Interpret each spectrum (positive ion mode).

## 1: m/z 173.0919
70.029 5 C3H4NO+ (loss of C4H9NO2) / 70.066 100 C4H8N+ (loss of C3H5NO3) / 72.082 4 C4H10N+ (loss of C3H3NO3) / 86.061 7 C4H8NO+ (loss of C3H5NO2) / 90.904 5 / 90.948 5 / 99.056 6 C4H7N2O+ (loss of C3H6O2) / 113.071 11 C5H9N2O+ (loss of C2H4O2) / 122.020 4 / 127.050 6 C5H7N2O2+ (loss of C2H6O) / 130.050 6 C5H8NO3+ (loss of C2H5N) / 149.941 8 / 150.014 5 / 173.092 49 C7H13N2O3+ (precursor)
ID: C7H13N2O3+; most likely C7H12N2O3 as [M+H]+. No structure assigned. Confidence 0.93. Observed at 1.1 min.

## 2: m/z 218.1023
82.066 17 C5H8N+ (loss of C4H8O5) / 84.081 9 C5H10N+ (loss of C4H6O5) / 101.024 8 C4H5O3+ (loss of C5H11NO2) / 112.076 5 C6H10NO+ (loss of C3H6O4) / 126.092 6 C7H12NO+ (loss of C2H4O4) / 128.071 100 C6H10NO2+ (loss of C3H6O3) / 130.086 10 C6H12NO2+ (loss of C3H4O3) / 140.071 4 C7H10NO2+ (loss of C2H6O3) / 154.086 11 C8H12NO2+ (loss of CH2O2 + H2O) / 156.102 29 C8H14NO2+ (loss of CH2O3) / 182.081 13 C9H12NO3+ (loss of 2 H2O) / 200.092 14 C9H14NO4+ (loss of H2O) / 200.127 12 / 218.102 93 C9H16NO5+ (precursor)
ID: C9H16NO5+; most likely C9H15NO5 as [M+H]+. No structure assigned. Confidence 0.84. Observed at 1.1 min.
Candidates for C9H15NO5 [M+H]+, with the chance of each: 0.07 CC(O)C(C(=O)O)N1CCCC1C(=O)O (in silico); 0.03 2-amino-6-(2-oxopropanoyloxy)hexanoic acid, CC(=O)C(=O)OCCCCC(N)C(=O)O; 0.90 none of these

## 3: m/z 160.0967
72.938 5 / 80.050 24 C5H6N+ (loss of C2H8O3) / 81.071 21 C6H9+ (loss of CH5NO3) / 82.066 5 C5H8N+ (loss of C2H6O3) / 90.948 4 / 96.081 5 C6H10N+ (loss of CH2O2 + H2O) / 100.076 10 C5H10NO+ (loss of C2H4O2) / 100.895 4 / 113.964 14 / 124.076 58 C7H10NO+ (loss of 2 H2O) / 131.974 10 / 141.921 3 / 142.086 16 C7H12NO2+ (loss of H2O) / 160.097 100 C7H14NO3+ (precursor)
ID: C7H14NO3+; most likely C7H13NO3 as [M+H]+. No structure assigned. Confidence 0.96. Observed at 1.0 min.

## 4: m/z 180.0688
88.040 100 C3H6NO2+ (loss of C3H8OS) / 116.071 13 C5H10NO2+ (loss of CH4OS) / 121.065 11 / 163.042 10 C6H11O3S+ (loss of NH3) / 180.069 5 C6H14NO3S+ (precursor)
ID: C6H14NO3S+; most likely C6H13NO3S as [M+H]+. No structure assigned. Confidence 0.97. Observed at 1.1 min.

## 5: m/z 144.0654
70.066 100 C4H8N+ (loss of C2H2O3) / 82.066 28 C5H8N+ (loss of CH2O3) / 86.061 45 C4H8NO+ (loss of C2H2O2) / 86.097 35 / 87.045 99 C4H7O2+ (loss of C2H3NO) / 88.040 28 C3H6NO2+ (loss of C3H4O) / 100.048 76 / 100.076 54 C5H10NO+ (loss of CO2) / 101.060 34 C5H9O2+ (loss of HNCO) / 104.890 39 / 118.065 52 / 128.020 39 / 128.071 26 / 128.107 29
ID: Ion formula C6H10NO3+; adduct and structure open. Confidence 0.99. Observed at 1.1 min.

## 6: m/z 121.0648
77.039 1 / 79.055 3 C6H7+ (loss of C2H2O) / 84.960 8 / 86.004 2 / 91.055 35 C7H7+ (loss of CH2O) / 93.070 54 C7H9+ (loss of CO) / 95.050 21 C6H7O+ (loss of C2H2) / 102.971 2 / 103.055 46 C8H7+ (loss of H2O) / 105.045 3 / 105.070 2 / 110.013 1 / 111.044 2 / 121.065 100 C8H9O+ (precursor)
ID: Ion formula C8H9O+; adduct and structure open. Confidence 1.00. Observed at 0.7 min.

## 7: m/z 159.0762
70.066 2 / 72.045 7 C3H6NO+ (loss of C3H5NO2) / 83.061 17 C4H7N2+ (loss of C2H4O3) / 84.045 8 C4H6NO+ (loss of C2H5NO2) / 95.061 2 C5H7N2+ (loss of CH2O2 + H2O) / 96.045 3 C5H6NO+ (loss of CH5NO2) / 99.056 2 C4H7N2O+ (loss of C2H4O2) / 100.040 2 C4H6NO2+ (loss of C2H5NO) / 113.071 65 C5H9N2O+ (loss of CH2O2) / 117.066 5 C4H9N2O2+ (loss of C2H2O) / 128.951 2 / 159.076 100 C6H11N2O3+ (precursor)
ID: 5-hydroxyectoine, C6H10N2O3, [M+H]+, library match (level 2). SMILES CC1=NC(C(=O)O)C(O)CN1. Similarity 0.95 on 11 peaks. Observed at 1.1 min.

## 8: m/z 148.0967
70.066 17 C4H8N+ (loss of C2H6O3) / 71.050 100 C4H7O+ (loss of C2H7NO2) / 72.081 12 C4H10N+ (loss of C2H4O3) / 74.061 14 C3H8NO+ (loss of C3H6O2) / 84.045 7 C4H6NO+ (loss of C2H8O2) / 88.040 86 C3H6NO2+ (loss of C3H8O) / 88.076 31 C4H10NO+ (loss of C2H4O2) / 97.008 38 / 102.055 45 C4H8NO2+ (loss of C2H6O) / 120.024 13 / 130.008 7 / 130.098 7 / 131.070 16 C6H11O3+ (loss of NH3) / 148.097 52 C6H14NO3+ (precursor)
ID: Ion formula C6H14NO3+; adduct and structure open. Confidence 1.00. Observed at 1.1 min.

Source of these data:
Organism listed for the study: Streptomyces
Acquired on: Q Exactive
Extract: methanol
Genotype: wild type
Study: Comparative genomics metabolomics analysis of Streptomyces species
